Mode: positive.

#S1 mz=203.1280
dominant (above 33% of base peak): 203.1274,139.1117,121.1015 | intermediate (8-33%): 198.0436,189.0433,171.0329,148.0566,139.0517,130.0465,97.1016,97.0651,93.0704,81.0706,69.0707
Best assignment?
C10H19O4+; most likely C10H18O4 as [M+H]+. No structure assigned. Likely class: Fatty Acyls. Estimated probability 0.94. Retention time: 1970 s.
Ranked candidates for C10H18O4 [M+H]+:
- Sebacic acid, O=C(O)CCCCCCCCC(=O)O 49%
- other 51%
Fragment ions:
- 69.0707 = C5H9+
- 81.0706 = C6H9+
- 93.0704 = C7H9+
- 97.0651 = C6H9O+
- 97.1016 = C7H13+
- 121.1015 = C9H13+
- 139.1117 = C9H15O+
- 203.1274 = precursor

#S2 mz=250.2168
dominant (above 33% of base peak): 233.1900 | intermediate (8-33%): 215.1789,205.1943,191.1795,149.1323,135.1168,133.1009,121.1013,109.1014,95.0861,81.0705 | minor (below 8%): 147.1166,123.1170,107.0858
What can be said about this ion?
The ion is C16H28NO+. Estimated probability 0.99. Retention time: 2009 s.
Fragment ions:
- 81.0705 = C6H9+
- 95.0861 = C7H11+
- 107.0858 = C8H11+
- 109.1014 = C8H13+
- 121.1013 = C9H13+
- 123.1170 = C9H15+
- 133.1009 = C10H13+
- 135.1168 = C10H15+
- 147.1166 = C11H15+
- 149.1323 = C11H17+
- 191.1795 = C14H23+
- 215.1789 = C16H23+
- 233.1900 = C16H25O+

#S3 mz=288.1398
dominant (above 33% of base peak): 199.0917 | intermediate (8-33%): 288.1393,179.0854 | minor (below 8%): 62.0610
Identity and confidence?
The ion is C17H19FNO2+. Likely class: Benzene and substituted derivatives. Estimated probability 0.99. Retention time: 1733 s.
Fragment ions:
- 62.0610 = C2H8NO+
- 179.0854 = C14H11+
- 199.0917 = C14H12F+
- 288.1393 = precursor

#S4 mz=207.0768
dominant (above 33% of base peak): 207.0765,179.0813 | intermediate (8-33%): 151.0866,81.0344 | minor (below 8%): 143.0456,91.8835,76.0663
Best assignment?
Ion formula probably C10H11N2O3+. Estimated probability 0.53. Retention time: 165 s.
Fragment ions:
- 81.0344 = C5H5O+
- 143.0456 = C5H7N2O3+
- 151.0866 = C8H11N2O+
- 179.0813 = C9H11N2O2+
- 207.0765 = precursor

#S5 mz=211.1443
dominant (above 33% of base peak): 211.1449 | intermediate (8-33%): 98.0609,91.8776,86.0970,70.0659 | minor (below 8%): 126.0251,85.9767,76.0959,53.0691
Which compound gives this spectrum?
C11H19N2O2+; most likely C11H18N2O2 as [M+H]+. No structure assigned. Likely class: Carboxylic acids and derivatives. Estimated probability 0.95. Retention time: 257 s.
Ranked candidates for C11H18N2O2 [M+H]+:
- Cyclo(proline-leucine), CC(C)CC1NC(=O)C2CCCN2C1=O 47%
- CCCCC1NC(=O)C2CCCN2C1=O 4%
- other 49%
Fragment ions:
- 70.0659 = C4H8N+
- 86.0970 = C5H12N+
- 98.0609 = C5H8NO+
- 211.1449 = precursor

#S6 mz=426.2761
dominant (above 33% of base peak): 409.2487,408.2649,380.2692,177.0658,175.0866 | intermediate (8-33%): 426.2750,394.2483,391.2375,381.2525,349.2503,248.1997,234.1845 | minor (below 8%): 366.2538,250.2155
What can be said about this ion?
The ion is C25H36N3O3+. Estimated probability 1.00. Retention time: 2353 s.
Fragment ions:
- 175.0866 = C10H11N2O+
- 177.0658 = C9H9N2O2+
- 234.1845 = C15H24NO+
- 349.2503 = C20H33N2O3+
- 366.2538 = C23H32N3O+
- 380.2692 = C24H34N3O+
- 381.2525 = C24H33N2O2+
- 391.2375 = C25H31N2O2+
- 394.2483 = C24H32N3O2+
- 408.2649 = C25H34N3O2+
- 409.2487 = C25H33N2O3+
- 426.2750 = precursor

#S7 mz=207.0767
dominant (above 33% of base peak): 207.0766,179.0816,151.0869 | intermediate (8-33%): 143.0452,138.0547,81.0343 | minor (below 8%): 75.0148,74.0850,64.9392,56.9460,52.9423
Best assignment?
Ion formula probably C10H11N2O3+. Estimated probability 0.53. Retention time: 144 s.
Fragment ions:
- 81.0343 = C5H5O+
- 138.0547 = C7H8NO2+
- 143.0452 = C5H7N2O3+
- 151.0869 = C8H11N2O+
- 179.0816 = C9H11N2O2+
- 207.0766 = precursor

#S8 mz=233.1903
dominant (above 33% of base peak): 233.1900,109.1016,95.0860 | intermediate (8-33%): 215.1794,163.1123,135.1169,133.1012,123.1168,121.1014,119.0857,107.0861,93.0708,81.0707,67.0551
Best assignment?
The ion is C16H25O+. Estimated probability 1.00. Co-elutes with S2, which gives this ion as a fragment: possibly formed in the source. Retention time: 2007 s.
Fragment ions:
- 67.0551 = C5H7+
- 81.0707 = C6H9+
- 93.0708 = C7H9+
- 95.0860 = C7H11+
- 107.0861 = C8H11+
- 109.1016 = C8H13+
- 119.0857 = C9H11+
- 121.1014 = C9H13+
- 123.1168 = C9H15+
- 133.1012 = C10H13+
- 135.1169 = C10H15+
- 163.1123 = C11H15O+
- 215.1794 = C16H23+
- 233.1900 = precursor

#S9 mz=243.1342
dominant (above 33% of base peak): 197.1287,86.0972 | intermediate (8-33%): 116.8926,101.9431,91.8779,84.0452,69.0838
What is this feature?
C11H19N2O4+; most likely C11H18N2O4 as [M+H]+. No structure assigned. Likely class: Carboxylic acids and derivatives. Estimated probability 0.92. Retention time: 681 s.
Ranked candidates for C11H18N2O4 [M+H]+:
- CC(C)CC1NC(=O)C(CCC(=O)O)NC1=O 18%
- other 82%
Fragment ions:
- 84.0452 = C4H6NO+
- 86.0972 = C5H12N+
- 197.1287 = C10H17N2O2+

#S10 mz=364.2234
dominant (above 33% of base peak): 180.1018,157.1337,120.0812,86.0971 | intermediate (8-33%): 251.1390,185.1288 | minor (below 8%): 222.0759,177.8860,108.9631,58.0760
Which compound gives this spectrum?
C19H30N3O4+; most likely C19H29N3O4 as [M+H]+. No structure assigned. Estimated probability 0.99. Retention time: 1385 s.
Ranked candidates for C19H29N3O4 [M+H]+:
- COC(=O)C(Cc1ccccc1)NC(=O)C(C)NC(=O)C(N)CC(C)C (in silico) 14%
- COC(=O)C(Cc1ccccc1)NC(=O)C(CC(C)C)NC(=O)C(C)N (in silico) 4%
- other 82%
Fragment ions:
- 86.0971 = C5H12N+
- 120.0812 = C8H10N+
- 157.1337 = C8H17N2O+
- 180.1018 = C10H14NO2+
- 185.1288 = C9H17N2O2+
- 222.0759 = C11H12NO4+
- 251.1390 = C13H19N2O3+

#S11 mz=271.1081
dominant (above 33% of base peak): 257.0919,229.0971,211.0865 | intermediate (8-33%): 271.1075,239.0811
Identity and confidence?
C15H15N2O3+; most likely C15H14N2O3 as [M+H]+. No structure assigned. Estimated probability 1.00. Retention time: 2198 s.
Ranked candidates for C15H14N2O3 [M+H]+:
- Sphecoline C, COC(=O)c1cc2c([nH]c3ccccc32)c(C(C)O)n1 14%
- COC(=O)c1cc2c([nH]c3ccccc32)c(CCO)n1 (in silico) 4%
- other 82%
Fragment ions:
- 211.0865 = C13H11N2O+
- 229.0971 = C13H13N2O2+
- 239.0811 = C14H11N2O2+
- 257.0919 = C14H13N2O3+
- 271.1075 = precursor

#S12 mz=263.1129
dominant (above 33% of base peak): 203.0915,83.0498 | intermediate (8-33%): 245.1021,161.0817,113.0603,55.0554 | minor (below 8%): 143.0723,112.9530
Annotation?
C11H19O7+; most likely C11H18O7 as [M+H]+. No structure assigned. Likely class: Carboxylic acids and derivatives. Estimated probability 1.00. Retention time: 1069 s.
Ranked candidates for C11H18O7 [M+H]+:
- [2,2-bis(acetyloxymethyl)-3-hydroxypropyl] acetate, CC(=O)OCC(CO)(COC(C)=O)COC(C)=O (in silico) 16%
- other 84%
Fragment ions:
- 83.0498 = C5H7O+
- 113.0603 = C6H9O2+
- 161.0817 = C7H13O4+
- 203.0915 = C9H15O5+
- 245.1021 = C11H17O6+

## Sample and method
Sample origin: Streptomyces coelicolor
Instrument: Diones UltiMate 3000
Preparation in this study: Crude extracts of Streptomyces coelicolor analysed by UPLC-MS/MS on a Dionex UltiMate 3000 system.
Dataset: Streptomyces data August 2019
Tags: Streptomyces
